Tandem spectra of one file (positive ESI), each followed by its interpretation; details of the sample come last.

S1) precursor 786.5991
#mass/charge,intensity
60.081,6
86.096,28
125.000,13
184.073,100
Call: [M+H]+ of PC 36:2, C44H84NO8P (rule-based lipid annotation). tR 3.6 min. Collision energy 40.
Assigned peaks: m/z 60.081 C3H10N+; m/z 86.096 C5H12N+; m/z 125.000 C2H6O4P+; m/z 184.073 C5H15NO4P+

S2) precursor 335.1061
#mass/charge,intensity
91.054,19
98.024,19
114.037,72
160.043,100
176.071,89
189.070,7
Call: [M+H]+, C16H18N2O4S, CC1(C)SC2C(NC(=O)Cc3ccccc3)C(=O)N2C1C(=O)O, Penicillin G [level 2]. tR 3.8 min. Collision energy 40.
Assigned peaks: m/z 91.054 C7H7+ benzyl/tropylium; m/z 98.024 C4H4NO2+; m/z 114.037 C5H8NS+; m/z 160.043 C6H10NO2S+; m/z 176.071 C10H10NO2+

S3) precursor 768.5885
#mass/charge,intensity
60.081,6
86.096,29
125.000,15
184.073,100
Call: Level 3: PC O-36:4 | C44H82NO7P | [M+H]+. tR 3.6 min. Collision energy 40.
Assigned peaks: m/z 60.081 C3H10N+; m/z 86.096 C5H12N+; m/z 125.000 C2H6O4P+; m/z 184.073 C5H15NO4P+

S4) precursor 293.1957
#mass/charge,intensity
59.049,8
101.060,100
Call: Ion formula C14H29O6+; adduct and structure open. tR 3.2 min. Collision energy 40.
Assigned peaks: m/z 59.049 C3H7O+; m/z 101.060 C5H9O2+

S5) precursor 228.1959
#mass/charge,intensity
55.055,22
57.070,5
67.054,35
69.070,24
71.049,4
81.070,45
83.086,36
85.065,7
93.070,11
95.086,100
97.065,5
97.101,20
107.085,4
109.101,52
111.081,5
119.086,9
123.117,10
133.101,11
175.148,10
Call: Ion formula C13H26NO2+; adduct and structure open. Class: Fatty Acyls. tR 3.3 min. Collision energy 40.
Assigned peaks: m/z 55.055 C4H7+; m/z 57.070 C4H9+; m/z 67.054 C5H7+; m/z 69.070 C5H9+; m/z 71.049 C4H7O+; m/z 81.070 C6H9+; m/z 83.086 C6H11+; m/z 85.065 C5H9O+; m/z 93.070 C7H9+; m/z 95.086 C7H11+; m/z 97.065 C6H9O+; m/z 97.101 C7H13+; m/z 107.085 C8H11+; m/z 109.101 C8H13+; m/z 111.081 C7H11O+; m/z 119.086 C9H11+; m/z 123.117 C9H15+; m/z 133.101 C10H13+ (loss of C3H13NO2); m/z 175.148 C13H19+ (loss of 2 H2O + NH3)

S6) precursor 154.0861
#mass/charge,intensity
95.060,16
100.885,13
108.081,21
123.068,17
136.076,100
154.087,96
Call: Likely formula C8H11NO2 ([M+H]+, ion C8H12NO2+). tR 4.2 min. Collision energy 40.
Chance of each structure for C8H11NO2 [M+H]+: 4-Deoxypyridoxine, Cc1ncc(CO)c(C)c1O, p=0.31; 2-(2-hydroxyethyl)-6-methylpyridin-3-ol, Cc1ccc(O)c(CCO)n1 (in silico), p=0.04; not listed, p=0.65
Assigned peaks: m/z 108.081 C7H10N+ (loss of CH2O2); m/z 123.068 C7H9NO+•; m/z 136.076 C8H10NO+ (loss of H2O); m/z 154.087 precursor

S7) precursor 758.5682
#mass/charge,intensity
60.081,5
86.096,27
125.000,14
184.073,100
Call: Level 3: PC 34:2 | C42H80NO8P | [M+H]+. tR 3.7 min. Collision energy 40.
Assigned peaks: m/z 60.081 C3H10N+; m/z 86.096 C5H12N+; m/z 125.000 C2H6O4P+; m/z 184.073 C5H15NO4P+

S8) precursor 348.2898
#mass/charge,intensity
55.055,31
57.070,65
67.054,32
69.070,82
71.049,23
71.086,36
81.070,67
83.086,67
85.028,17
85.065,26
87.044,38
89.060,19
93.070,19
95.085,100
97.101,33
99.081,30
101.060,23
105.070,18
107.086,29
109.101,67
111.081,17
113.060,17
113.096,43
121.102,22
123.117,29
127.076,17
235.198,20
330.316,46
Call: Ion formula C22H38NO2+; adduct and structure open. tR 3.0 min. Collision energy 40.
Assigned peaks: m/z 55.055 C4H7+; m/z 57.070 C4H9+; m/z 67.054 C5H7+; m/z 69.070 C5H9+; m/z 71.049 C4H7O+; m/z 71.086 C5H11+; m/z 81.070 C6H9+; m/z 83.086 C6H11+; m/z 85.028 C4H5O2+; m/z 85.065 C5H9O+; m/z 87.044 C4H7O2+; m/z 93.070 C7H9+; m/z 95.085 C7H11+; m/z 97.101 C7H13+; m/z 99.081 C6H11O+; m/z 101.060 C5H9O2+; m/z 105.070 C8H9+; m/z 107.086 C8H11+; m/z 109.101 C8H13+; m/z 111.081 C7H11O+; m/z 113.060 C6H9O2+; m/z 113.096 C7H13O+; m/z 121.102 C9H13+; m/z 123.117 C9H15+; m/z 127.076 C7H11O2+

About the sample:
Species: Mus musculus
MS platform: Thermo Q Exactive Plus Orbitrap
Run details: genotype: wild type; material: bone marrow-derived macrophages; treatment: IL-4; time: 16 hours; dose: 20 ng/mL; chromatography: HILIC; XBridge Amide (100 x 4.6mm, 3.5um)
Study: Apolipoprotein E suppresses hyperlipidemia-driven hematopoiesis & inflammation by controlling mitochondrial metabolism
